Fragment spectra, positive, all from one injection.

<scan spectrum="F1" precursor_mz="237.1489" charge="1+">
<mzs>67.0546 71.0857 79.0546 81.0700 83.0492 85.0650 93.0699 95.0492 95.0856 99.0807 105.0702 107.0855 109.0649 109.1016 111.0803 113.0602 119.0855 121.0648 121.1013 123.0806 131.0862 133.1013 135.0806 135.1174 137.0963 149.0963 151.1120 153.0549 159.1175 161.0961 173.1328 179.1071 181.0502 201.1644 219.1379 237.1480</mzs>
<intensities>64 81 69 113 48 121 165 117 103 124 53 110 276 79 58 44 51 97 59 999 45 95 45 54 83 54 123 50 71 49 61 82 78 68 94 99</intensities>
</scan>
Ion formula C14H21O3+; adduct and structure open. Retention 4.7 min.
Peaks:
- 237.1480 precursor
- 219.1379 C14H19O2+ loss of H2O
- 179.1071 C11H15O2+ loss of C3H6O
- 173.1328 C13H17+ loss of CH2O2 + H2O
- 161.0961 C11H13O+ loss of C3H8O2
- 159.1175 C12H15+ loss of C2H6O3
- 153.0549 C8H9O3+ loss of C6H12
- 151.1120 C10H15O+ loss of C4H6O2
- 149.0963 C10H13O+ loss of C4H8O2
- 137.0963 C9H13O+ loss of C5H8O2
- 135.1174 C10H15+ loss of C4H6O3
- 135.0806 C9H11O+ loss of C5H10O2
- 133.1013 C10H13+ loss of C4H8O3
- 131.0862 C10H11+ loss of C4H10O3
- 121.1013 C9H13+ loss of C5H8O3
- 121.0648 C8H9O+ loss of C6H12O2
- 119.0855 C9H11+ loss of C5H10O3
- 113.0602 C6H9O2+ loss of C8H12O
- 111.0803 C7H11O+ loss of C7H10O2
- 109.1016 C8H13+ loss of C6H8O3
- 109.0649 C7H9O+ loss of C7H12O2
- 107.0855 C8H11+ loss of C6H10O3
- 105.0702 C8H9+ loss of C6H12O3
- 99.0807 C6H11O+ loss of C8H10O2
- 95.0856 C7H11+ loss of C7H10O3
- 95.0492 C6H7O+ loss of C8H14O2
- 93.0699 C7H9+ loss of C7H12O3
- 85.0650 C5H9O+ loss of C9H12O2
- 83.0492 C5H7O+ loss of C9H14O2
- 81.0700 C6H9+ loss of C8H12O3
- 79.0546 C6H7+ loss of C8H14O3
- 71.0857 C5H11+ loss of C9H10O3
- 67.0546 C5H7+ loss of C9H14O3

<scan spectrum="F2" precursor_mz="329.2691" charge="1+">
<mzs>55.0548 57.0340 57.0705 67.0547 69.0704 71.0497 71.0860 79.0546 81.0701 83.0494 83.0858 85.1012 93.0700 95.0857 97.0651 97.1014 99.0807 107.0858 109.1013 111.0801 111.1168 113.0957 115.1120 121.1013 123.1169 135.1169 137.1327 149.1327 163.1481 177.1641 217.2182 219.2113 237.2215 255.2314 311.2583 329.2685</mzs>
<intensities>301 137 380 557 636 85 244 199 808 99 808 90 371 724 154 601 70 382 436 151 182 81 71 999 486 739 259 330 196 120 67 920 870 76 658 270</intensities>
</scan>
Ion C19H37O4+, likely [M+H]+ of C19H36O4; structure open. Class: Glycerolipids. Retention 4.8 min.
Peaks:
- 329.2685 precursor
- 311.2583 C19H35O3+ loss of H2O
- 255.2314 C16H31O2+ loss of C3H6O2
- 237.2215 C16H29O+ loss of C3H8O3
- 219.2113 C16H27+ loss of C3H10O4
- 177.1641 C13H21+ loss of C6H16O4
- 163.1481 C12H19+ loss of C7H18O4
- 149.1327 C11H17+ loss of C8H20O4
- 137.1327 C10H17+ loss of C9H20O4
- 135.1169 C10H15+ loss of C9H22O4
- 123.1169 C9H15+
- 121.1013 C9H13+
- 115.1120 C7H15O+
- 113.0957 C7H13O+
- 111.1168 C8H15+
- 111.0801 C7H11O+
- 109.1013 C8H13+
- 107.0858 C8H11+
- 99.0807 C6H11O+
- 97.1014 C7H13+
- 97.0651 C6H9O+
- 95.0857 C7H11+
- 93.0700 C7H9+
- 85.1012 C6H13+
- 83.0858 C6H11+
- 83.0494 C5H7O+
- 81.0701 C6H9+
- 79.0546 C6H7+
- 71.0860 C5H11+
- 71.0497 C4H7O+
- 69.0704 C5H9+
- 67.0547 C5H7+
- 57.0705 C4H9+
- 57.0340 C3H5O+
- 55.0548 C4H7+

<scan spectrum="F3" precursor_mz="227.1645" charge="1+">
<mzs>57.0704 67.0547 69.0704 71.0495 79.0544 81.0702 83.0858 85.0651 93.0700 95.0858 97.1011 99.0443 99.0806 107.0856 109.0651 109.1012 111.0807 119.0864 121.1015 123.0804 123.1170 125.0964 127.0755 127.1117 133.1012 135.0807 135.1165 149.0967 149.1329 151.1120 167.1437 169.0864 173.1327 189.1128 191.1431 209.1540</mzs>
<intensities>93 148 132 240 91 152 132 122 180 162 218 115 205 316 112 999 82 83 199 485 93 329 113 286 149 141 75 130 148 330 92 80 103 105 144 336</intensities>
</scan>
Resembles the [M+H]+ spectrum of 7-methylidene-10-oxo-4-propan-2-ylundec-5-enoic acid (C=C(C=CC(CCC(=O)O)C(C)C)CCC(C)=O, m/z 253.1798); the precursor differs by -C2H2. 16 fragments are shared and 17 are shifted. Formula C13H22O3, [M+H]+. The formula is firmer than the structure. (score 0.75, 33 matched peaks). Retention 4.8 min.
Peaks:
- 209.1540 C13H21O2+ loss of H2O
- 191.1431 C13H19O+ loss of 2 H2O
- 173.1327 C13H17+ loss of 3 H2O
- 167.1437 C11H19O+ loss of C2H4O2
- 151.1120 C10H15O+ loss of C3H8O2
- 149.1329 C11H17+ loss of C2H6O3
- 149.0967 C10H13O+ loss of C3H10O2
- 135.1165 C10H15+ loss of C3H8O3
- 133.1012 C10H13+ loss of C3H10O3
- 127.1117 C8H15O+ loss of C5H8O2
- 127.0755 C7H11O2+ loss of C6H12O
- 123.1170 C9H15+ loss of C4H8O3
- 121.1015 C9H13+ loss of C4H10O3
- 119.0864 C9H11+ loss of C4H12O3
- 111.0807 C7H11O+ loss of C6H12O2
- 109.1012 C8H13+ loss of C5H10O3
- 109.0651 C7H9O+ loss of C6H14O2
- 107.0856 C8H11+ loss of C5H12O3
- 99.0443 C5H7O2+ loss of C8H16O
- 95.0858 C7H11+ loss of C6H12O3
- 93.0700 C7H9+ loss of C6H14O3
- 85.0651 C5H9O+ loss of C8H14O2
- 83.0858 C6H11+ loss of C7H12O3
- 81.0702 C6H9+ loss of C7H14O3
- 79.0544 C6H7+ loss of C7H16O3
- 71.0495 C4H7O+ loss of C9H16O2
- 69.0704 C5H9+ loss of C8H14O3
- 67.0547 C5H7+ loss of C8H16O3
- 57.0704 C4H9+ loss of C9H14O3

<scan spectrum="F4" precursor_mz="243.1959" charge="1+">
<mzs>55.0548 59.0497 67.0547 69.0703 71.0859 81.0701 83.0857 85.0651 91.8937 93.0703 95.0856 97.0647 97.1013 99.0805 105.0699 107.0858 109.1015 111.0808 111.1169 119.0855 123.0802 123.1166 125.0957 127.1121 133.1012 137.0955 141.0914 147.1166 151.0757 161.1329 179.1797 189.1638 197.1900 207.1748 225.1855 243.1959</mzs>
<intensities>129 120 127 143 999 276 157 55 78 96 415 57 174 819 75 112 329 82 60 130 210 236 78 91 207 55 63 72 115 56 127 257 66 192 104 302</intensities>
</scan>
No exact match. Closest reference: FA 18:2;O ([M+H]+ 297.2424), shifted by -54.0470 (-C4H6). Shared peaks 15, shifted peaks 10. So [M+H]+ of C14H26O3. The scaffold is a hypothesis. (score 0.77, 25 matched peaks). Retention 4.8 min.
Peaks:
- 243.1959 precursor
- 225.1855 C14H25O2+ loss of H2O
- 207.1748 C14H23O+ loss of 2 H2O
- 189.1638 C14H21+ loss of 3 H2O
- 179.1797 C13H23+ loss of CH2O2 + H2O
- 161.1329 C12H17+ loss of C2H10O3
- 147.1166 C11H15+ loss of C3H12O3
- 133.1012 C10H13+ loss of C4H14O3
- 127.1121 C8H15O+ loss of C6H12O2
- 125.0957 C8H13O+ loss of C6H14O2
- 123.1166 C9H15+ loss of C5H12O3
- 119.0855 C9H11+ loss of C5H16O3
- 111.0808 C7H11O+ loss of C7H16O2
- 109.1015 C8H13+ loss of C6H14O3
- 107.0858 C8H11+ loss of C6H16O3
- 105.0699 C8H9+ loss of C6H18O3
- 99.0805 C6H11O+ loss of C8H16O2
- 97.1013 C7H13+ loss of C7H14O3
- 97.0647 C6H9O+ loss of C8H18O2
- 95.0856 C7H11+ loss of C7H16O3
- 93.0703 C7H9+ loss of C7H18O3
- 83.0857 C6H11+ loss of C8H16O3
- 81.0701 C6H9+ loss of C8H18O3
- 71.0859 C5H11+ loss of C9H16O3
- 69.0703 C5H9+ loss of C9H18O3
- 67.0547 C5H7+ loss of C9H20O3
- 55.0548 C4H7+ loss of C10H20O3

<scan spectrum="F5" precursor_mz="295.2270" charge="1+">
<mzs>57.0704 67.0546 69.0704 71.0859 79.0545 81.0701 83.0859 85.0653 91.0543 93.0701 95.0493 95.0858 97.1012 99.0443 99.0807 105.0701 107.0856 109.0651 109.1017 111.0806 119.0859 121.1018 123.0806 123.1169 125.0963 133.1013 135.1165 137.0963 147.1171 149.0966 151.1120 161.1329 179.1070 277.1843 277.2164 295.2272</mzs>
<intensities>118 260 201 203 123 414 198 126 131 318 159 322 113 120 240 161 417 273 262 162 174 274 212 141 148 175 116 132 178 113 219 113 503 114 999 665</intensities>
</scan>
Ion formula C18H31O3+; adduct and structure open. Retention 5.0 min.
Peaks:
- 295.2272 precursor
- 277.2164 C18H29O2+ loss of H2O
- 179.1070 C11H15O2+ loss of C7H16O
- 161.1329 C12H17+ loss of C6H14O3
- 151.1120 C10H15O+ loss of C8H16O2
- 149.0966 C10H13O+ loss of C8H18O2
- 147.1171 C11H15+ loss of C7H16O3
- 137.0963 C9H13O+ loss of C9H18O2
- 135.1165 C10H15+ loss of C8H16O3
- 133.1013 C10H13+ loss of C8H18O3
- 125.0963 C8H13O+ loss of C10H18O2
- 123.1169 C9H15+ loss of C9H16O3
- 121.1018 C9H13+ loss of C9H18O3
- 119.0859 C9H11+ loss of C9H20O3
- 111.0806 C7H11O+ loss of C11H20O2
- 109.1017 C8H13+ loss of C10H18O3
- 109.0651 C7H9O+ loss of C11H22O2
- 107.0856 C8H11+ loss of C10H20O3
- 105.0701 C8H9+ loss of C10H22O3
- 99.0807 C6H11O+ loss of C12H20O2
- 99.0443 C5H7O2+ loss of C13H24O
- 97.1012 C7H13+ loss of C11H18O3
- 95.0858 C7H11+
- 95.0493 C6H7O+
- 93.0701 C7H9+
- 91.0543 C7H7+
- 85.0653 C5H9O+
- 83.0859 C6H11+
- 81.0701 C6H9+
- 79.0545 C6H7+
- 71.0859 C5H11+
- 69.0704 C5H9+
- 67.0546 C5H7+
- 57.0704 C4H9+

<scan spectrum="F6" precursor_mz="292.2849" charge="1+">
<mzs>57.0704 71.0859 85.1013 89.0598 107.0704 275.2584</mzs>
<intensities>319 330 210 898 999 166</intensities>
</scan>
Ion formula C16H38NO3+; adduct and structure open. Class: Organooxygen compounds. Retention 5.0 min.
Possible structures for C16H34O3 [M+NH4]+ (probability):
- 0.46 2-(2-dodecoxyethoxy)ethanol, CCCCCCCCCCCCOCCOCCO
- 0.04 2-[2-(10-methylundecoxy)ethoxy]ethanol, CC(C)CCCCCCCCCOCCOCCO
- 0.03 2-[2-(9-methylundecoxy)ethoxy]ethanol, CCC(C)CCCCCCCCOCCOCCO
- 0.47 other
Peaks:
- 275.2584 C16H35O3+ loss of NH3
- 107.0704 C4H11O3+ loss of C12H27N
- 85.1013 C6H13+
- 71.0859 C5H11+
- 57.0704 C4H9+

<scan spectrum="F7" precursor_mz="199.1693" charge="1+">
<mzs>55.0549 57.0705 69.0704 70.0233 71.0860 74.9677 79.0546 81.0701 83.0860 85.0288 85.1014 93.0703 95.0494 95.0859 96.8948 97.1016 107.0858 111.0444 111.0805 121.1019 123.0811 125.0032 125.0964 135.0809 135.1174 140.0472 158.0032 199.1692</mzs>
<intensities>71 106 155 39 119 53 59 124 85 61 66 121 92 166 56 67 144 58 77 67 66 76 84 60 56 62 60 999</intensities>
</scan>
Ion C12H23O2+, likely [M+H]+ of C12H22O2; structure open. Retention 5.0 min.
Peaks:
- 199.1692 precursor
- 135.1174 C10H15+ loss of C2H8O2
- 125.0964 C8H13O+ loss of C4H10O
- 121.1019 C9H13+ loss of C3H10O2
- 111.0805 C7H11O+ loss of C5H12O
- 107.0858 C8H11+ loss of C4H12O2
- 97.1016 C7H13+ loss of C5H10O2
- 95.0859 C7H11+ loss of C5H12O2
- 95.0494 C6H7O+ loss of C6H16O
- 93.0703 C7H9+ loss of C5H14O2
- 85.1014 C6H13+ loss of C6H10O2
- 85.0288 C4H5O2+ loss of C8H18
- 83.0860 C6H11+ loss of C6H12O2
- 81.0701 C6H9+ loss of C6H14O2
- 79.0546 C6H7+ loss of C6H16O2
- 71.0860 C5H11+ loss of C7H12O2
- 69.0704 C5H9+ loss of C7H14O2
- 57.0705 C4H9+ loss of C8H14O2
- 55.0549 C4H7+ loss of C8H16O2

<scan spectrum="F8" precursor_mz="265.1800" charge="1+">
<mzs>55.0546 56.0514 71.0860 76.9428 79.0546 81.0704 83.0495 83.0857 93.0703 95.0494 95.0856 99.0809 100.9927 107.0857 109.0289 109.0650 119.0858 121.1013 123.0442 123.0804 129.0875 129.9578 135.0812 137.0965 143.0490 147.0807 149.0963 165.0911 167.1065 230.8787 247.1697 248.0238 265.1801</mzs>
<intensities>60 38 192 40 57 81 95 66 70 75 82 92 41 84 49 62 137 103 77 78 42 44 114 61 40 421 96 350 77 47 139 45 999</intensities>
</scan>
Ion formula C16H25O3+; adduct and structure open. Retention 5.1 min.
Peaks:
- 265.1801 precursor
- 247.1697 C16H23O2+ loss of H2O
- 167.1065 C10H15O2+ loss of C6H10O
- 165.0911 C10H13O2+ loss of C6H12O
- 149.0963 C10H13O+ loss of C6H12O2
- 147.0807 C10H11O+ loss of C6H14O2
- 143.0490 C10H7O+ loss of C6H18O2
- 137.0965 C9H13O+ loss of C7H12O2
- 135.0812 C9H11O+ loss of C7H14O2
- 123.0442 C7H7O2+ loss of C9H18O
- 121.1013 C9H13+ loss of C7H12O3
- 119.0858 C9H11+ loss of C7H14O3
- 109.0650 C7H9O+ loss of C9H16O2
- 109.0289 C6H5O2+ loss of C10H20O
- 107.0857 C8H11+ loss of C8H14O3
- 99.0809 C6H11O+ loss of C10H14O2
- 95.0856 C7H11+ loss of C9H14O3
- 95.0494 C6H7O+ loss of C10H18O2
- 93.0703 C7H9+ loss of C9H16O3
- 83.0857 C6H11+ loss of C10H14O3
- 83.0495 C5H7O+ loss of C11H18O2
- 81.0704 C6H9+ loss of C10H16O3
- 79.0546 C6H7+ loss of C10H18O3
- 71.0860 C5H11+ loss of C11H14O3
- 55.0546 C4H7+

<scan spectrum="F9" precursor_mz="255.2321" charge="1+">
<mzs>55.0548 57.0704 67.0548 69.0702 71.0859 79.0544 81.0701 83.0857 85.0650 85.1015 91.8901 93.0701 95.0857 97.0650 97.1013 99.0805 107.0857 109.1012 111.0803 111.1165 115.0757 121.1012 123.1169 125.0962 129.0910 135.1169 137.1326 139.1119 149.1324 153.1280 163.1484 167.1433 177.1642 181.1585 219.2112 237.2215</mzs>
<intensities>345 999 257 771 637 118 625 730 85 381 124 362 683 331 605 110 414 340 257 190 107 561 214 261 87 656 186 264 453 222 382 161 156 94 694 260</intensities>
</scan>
Ion formula C16H31O2+; adduct and structure open. Class: Fatty Acyls. Retention 5.1 min.
Peaks:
- 237.2215 C16H29O+ loss of H2O
- 219.2112 C16H27+ loss of 2 H2O
- 181.1585 C12H21O+ loss of C4H10O
- 177.1642 C13H21+ loss of C3H10O2
- 167.1433 C11H19O+ loss of C5H12O
- 153.1280 C10H17O+ loss of C6H14O
- 139.1119 C9H15O+ loss of C7H16O
- 137.1326 C10H17+ loss of C6H14O2
- 135.1169 C10H15+ loss of C6H16O2
- 129.0910 C7H13O2+ loss of C9H18
- 125.0962 C8H13O+ loss of C8H18O
- 123.1169 C9H15+ loss of C7H16O2
- 121.1012 C9H13+ loss of C7H18O2
- 115.0757 C6H11O2+ loss of C10H20
- 111.1165 C8H15+ loss of C8H16O2
- 111.0803 C7H11O+ loss of C9H20O
- 109.1012 C8H13+ loss of C8H18O2
- 107.0857 C8H11+ loss of C8H20O2
- 99.0805 C6H11O+ loss of C10H20O
- 97.1013 C7H13+ loss of C9H18O2
- 97.0650 C6H9O+ loss of C10H22O
- 95.0857 C7H11+ loss of C9H20O2
- 93.0701 C7H9+ loss of C9H22O2
- 85.1015 C6H13+ loss of C10H18O2
- 85.0650 C5H9O+ loss of C11H22O
- 83.0857 C6H11+ loss of C10H20O2
- 81.0701 C6H9+ loss of C10H22O2
- 79.0544 C6H7+ loss of C10H24O2
- 71.0859 C5H11+ loss of C11H20O2
- 69.0702 C5H9+ loss of C11H22O2
- 67.0548 C5H7+ loss of C11H24O2
- 57.0704 C4H9+ loss of C12H22O2
- 55.0548 C4H7+

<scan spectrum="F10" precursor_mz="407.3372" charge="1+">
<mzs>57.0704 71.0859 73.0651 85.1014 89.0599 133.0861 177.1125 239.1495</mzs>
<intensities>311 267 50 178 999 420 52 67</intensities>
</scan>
Ion formula C22H47O6+; adduct and structure open. Class: Organooxygen compounds. Retention 5.2 min.
Peaks:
- 239.1495 C10H23O6+ loss of C12H24
- 85.1014 C6H13+
- 73.0651 C4H9O+
- 71.0859 C5H11+
- 57.0704 C4H9+

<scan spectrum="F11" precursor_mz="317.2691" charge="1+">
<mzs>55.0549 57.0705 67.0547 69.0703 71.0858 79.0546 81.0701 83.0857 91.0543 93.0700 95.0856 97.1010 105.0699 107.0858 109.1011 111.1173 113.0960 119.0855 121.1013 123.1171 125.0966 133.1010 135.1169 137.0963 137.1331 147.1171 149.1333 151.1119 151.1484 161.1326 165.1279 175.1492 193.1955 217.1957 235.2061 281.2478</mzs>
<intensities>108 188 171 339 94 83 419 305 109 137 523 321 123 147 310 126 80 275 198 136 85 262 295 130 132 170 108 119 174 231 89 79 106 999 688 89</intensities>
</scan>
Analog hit: Acaranoic acid | CCCCCCCCCCC1CC(C(=O)O)C(C)C(=O)O1 | [M+CH3OH+H]+ | delta -13.9793 | +H2 -O. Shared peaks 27, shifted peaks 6. So [M+CH3OH+H]+ of C17H32O3. The scaffold is a hypothesis. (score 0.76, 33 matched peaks). Retention 5.2 min.
Peaks:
- 281.2478 C18H33O2+ loss of 2 H2O
- 235.2061 C16H27O+ loss of C2H10O3
- 217.1957 C16H25+ loss of C2H12O4
- 165.1279 C11H17O+ loss of C7H20O3
- 161.1326 C12H17+ loss of C6H20O4
- 151.1119 C10H15O+ loss of C8H22O3
- 147.1171 C11H15+ loss of C7H22O4
- 137.1331 C10H17+ loss of C8H20O4
- 137.0963 C9H13O+ loss of C9H24O3
- 135.1169 C10H15+ loss of C8H22O4
- 133.1010 C10H13+ loss of C8H24O4
- 123.1171 C9H15+ loss of C9H22O4
- 121.1013 C9H13+ loss of C9H24O4
- 119.0855 C9H11+ loss of C9H26O4
- 109.1011 C8H13+
- 107.0858 C8H11+
- 105.0699 C8H9+
- 97.1010 C7H13+
- 95.0856 C7H11+
- 93.0700 C7H9+
- 91.0543 C7H7+
- 83.0857 C6H11+
- 81.0701 C6H9+
- 79.0546 C6H7+
- 71.0858 C5H11+
- 69.0703 C5H9+
- 67.0547 C5H7+
- 57.0705 C4H9+
- 55.0549 C4H7+

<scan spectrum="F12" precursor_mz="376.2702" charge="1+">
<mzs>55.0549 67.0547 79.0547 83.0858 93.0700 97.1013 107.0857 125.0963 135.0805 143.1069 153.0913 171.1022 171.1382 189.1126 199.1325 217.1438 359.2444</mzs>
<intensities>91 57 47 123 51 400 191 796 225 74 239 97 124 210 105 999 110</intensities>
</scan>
Ion C19H38NO6+, likely [M+NH4]+ of C19H34O6; structure open. Retention 5.2 min.
Possible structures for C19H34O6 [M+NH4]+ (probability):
- 0.17 CCOC(=O)CCCCCCCC(=O)OCCCCCCCC(=O)O (in silico)
- 0.03 CCOC(=O)CCCCCCCOC(=O)CCCCCCCC(=O)O (in silico)
- 0.80 other
Peaks:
- 217.1438 C11H21O4+ loss of C8H17NO2
- 199.1325 C11H19O3+ loss of C8H19NO3
- 189.1126 C9H17O4+ loss of C10H21NO2
- 171.1382 C10H19O2+
- 171.1022 C9H15O3+
- 153.0913 C9H13O2+
- 143.1069 C8H15O2+
- 135.0805 C9H11O+
- 125.0963 C8H13O+
- 107.0857 C8H11+
- 97.1013 C7H13+
- 93.0700 C7H9+
- 83.0858 C6H11+
- 79.0547 C6H7+
- 67.0547 C5H7+
- 55.0549 C4H7+

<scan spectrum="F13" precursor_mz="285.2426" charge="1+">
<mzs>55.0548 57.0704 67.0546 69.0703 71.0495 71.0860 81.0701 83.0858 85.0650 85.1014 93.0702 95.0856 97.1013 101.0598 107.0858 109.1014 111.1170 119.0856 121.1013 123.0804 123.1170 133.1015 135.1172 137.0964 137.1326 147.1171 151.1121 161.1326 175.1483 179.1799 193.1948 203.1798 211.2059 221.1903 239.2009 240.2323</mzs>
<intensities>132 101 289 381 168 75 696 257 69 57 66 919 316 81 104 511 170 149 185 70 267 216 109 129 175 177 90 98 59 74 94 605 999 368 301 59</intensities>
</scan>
Ion C17H33O3+, likely [M+H]+ of C17H32O3; structure open. Retention 5.3 min.
Peaks:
- 239.2009 C15H27O2+ loss of C2H6O
- 221.1903 C15H25O+ loss of C2H8O2
- 211.2059 C14H27O+ loss of C3H6O2
- 203.1798 C15H23+ loss of C2H10O3
- 193.1948 C14H25+ loss of C3H8O3
- 179.1799 C13H23+ loss of C4H10O3
- 151.1121 C10H15O+ loss of C7H18O2
- 147.1171 C11H15+ loss of C6H18O3
- 137.1326 C10H17+ loss of C7H16O3
- 137.0964 C9H13O+ loss of C8H20O2
- 135.1172 C10H15+ loss of C7H18O3
- 133.1015 C10H13+ loss of C7H20O3
- 123.1170 C9H15+ loss of C8H18O3
- 121.1013 C9H13+ loss of C8H20O3
- 119.0856 C9H11+ loss of C8H22O3
- 111.1170 C8H15+ loss of C9H18O3
- 109.1014 C8H13+ loss of C9H20O3
- 107.0858 C8H11+ loss of C9H22O3
- 101.0598 C5H9O2+ loss of C12H24O
- 97.1013 C7H13+ loss of C10H20O3
- 95.0856 C7H11+ loss of C10H22O3
- 93.0702 C7H9+ loss of C10H24O3
- 85.1014 C6H13+
- 85.0650 C5H9O+
- 83.0858 C6H11+
- 81.0701 C6H9+
- 71.0860 C5H11+
- 71.0495 C4H7O+
- 69.0703 C5H9+
- 67.0546 C5H7+
- 57.0704 C4H9+
- 55.0548 C4H7+

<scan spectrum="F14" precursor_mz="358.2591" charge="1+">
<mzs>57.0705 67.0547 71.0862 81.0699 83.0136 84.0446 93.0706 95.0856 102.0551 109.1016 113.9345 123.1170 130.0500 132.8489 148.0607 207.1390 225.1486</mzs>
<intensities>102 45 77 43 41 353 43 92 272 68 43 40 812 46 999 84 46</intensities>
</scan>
Level 2: C19H35NO5 | [M+H]+ | CCCCCCCCCCCCCC(=O)NC(CCC(=O)O)C(=O)O Branching and double-bond position are not determined by this spectrum. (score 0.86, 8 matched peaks). Retention 5.3 min.
Peaks:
- 148.0607 C5H10NO4+
- 130.0500 C5H8NO3+
- 123.1170 C9H15+
- 109.1016 C8H13+
- 102.0551 C4H8NO2+
- 95.0856 C7H11+
- 84.0446 C4H6NO+
- 81.0699 C6H9+

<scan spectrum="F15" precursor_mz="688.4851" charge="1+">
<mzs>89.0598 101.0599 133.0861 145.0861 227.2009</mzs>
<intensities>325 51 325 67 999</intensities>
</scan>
Ion C33H70NO13+, likely [M+NH4]+ of C33H66O13; structure open. Retention 5.3 min.
Possible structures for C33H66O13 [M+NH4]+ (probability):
- 0.09 CCCCCCCCCCCC(=O)OCCOCCOCCOCCOCCOCC(O)COCCOCCOCCOCCO (in silico)
- 0.05 CCCCCCCCCCCC(=O)OCCOCCOCCOCCOCCOCCOCCOCCOCCOCC(O)CO (in silico)
- 0.86 other
Peaks:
- 227.2009 C14H27O2+
- 145.0861 C7H13O3+
- 133.0861 C6H13O3+
- 101.0599 C5H9O2+
- 89.0598 C4H9O2+

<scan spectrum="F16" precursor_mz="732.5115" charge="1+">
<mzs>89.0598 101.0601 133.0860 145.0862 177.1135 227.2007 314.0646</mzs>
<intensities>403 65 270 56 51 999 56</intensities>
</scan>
Ion C35H74NO14+, likely [M+NH4]+ of C35H70O14; structure open. Retention 5.3 min.
Possible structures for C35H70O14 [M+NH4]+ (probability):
- 0.06 CCCCCCCCCCCC(=O)OCCOCCOCCOCCOCCOCCOCCOCCOCCOCCOCC(O)CO (in silico)
- 0.05 CCCCCCCCCCCC(=O)OCCOCCOCCOCCOCCOCCOCC(O)COCCOCCOCCOCCO (in silico)
- 0.04 CCCCCCCCCCCC(=O)OCCOCC(O)COCCOCCOCCOCCOCCOCCOCCOCCOCCO (in silico)
- 0.85 other
Peaks:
- 227.2007 C14H27O2+
- 145.0862 C7H13O3+
- 133.0860 C6H13O3+
- 101.0601 C5H9O2+
- 89.0598 C4H9O2+

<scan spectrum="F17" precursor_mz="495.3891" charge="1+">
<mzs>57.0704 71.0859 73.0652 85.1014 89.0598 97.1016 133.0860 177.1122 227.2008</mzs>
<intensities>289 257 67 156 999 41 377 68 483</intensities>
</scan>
Ion formula C26H55O8+; adduct and structure open. Class: Organooxygen compounds. Retention 5.3 min.
Peaks:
- 227.2008 C14H27O2+
- 177.1122 C8H17O4+
- 133.0860 C6H13O3+
- 97.1016 C7H13+
- 89.0598 C4H9O2+
- 85.1014 C6H13+
- 73.0652 C4H9O+
- 71.0859 C5H11+
- 57.0704 C4H9+

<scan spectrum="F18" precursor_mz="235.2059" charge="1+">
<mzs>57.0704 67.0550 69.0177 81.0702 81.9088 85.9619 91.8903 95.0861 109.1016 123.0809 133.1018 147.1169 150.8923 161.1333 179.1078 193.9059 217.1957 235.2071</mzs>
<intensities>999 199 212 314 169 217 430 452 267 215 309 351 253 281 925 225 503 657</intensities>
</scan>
Ion formula C16H27O+; adduct and structure open. Retention 5.3 min.
Peaks:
- 235.2071 precursor
- 217.1957 C16H25+ loss of H2O
- 161.1333 C12H17+ loss of C4H10O
- 147.1169 C11H15+ loss of C5H12O
- 133.1018 C10H13+ loss of C6H14O
- 109.1016 C8H13+ loss of C8H14O
- 95.0861 C7H11+ loss of C9H16O
- 81.0702 C6H9+ loss of C10H18O
- 67.0550 C5H7+ loss of C11H20O
- 57.0704 C4H9+ loss of C12H18O

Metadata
Sample origin: Homo sapiens
MS platform: Q Exactive
Sample: material: skin swab
Title: Pharm vs Control Skin study
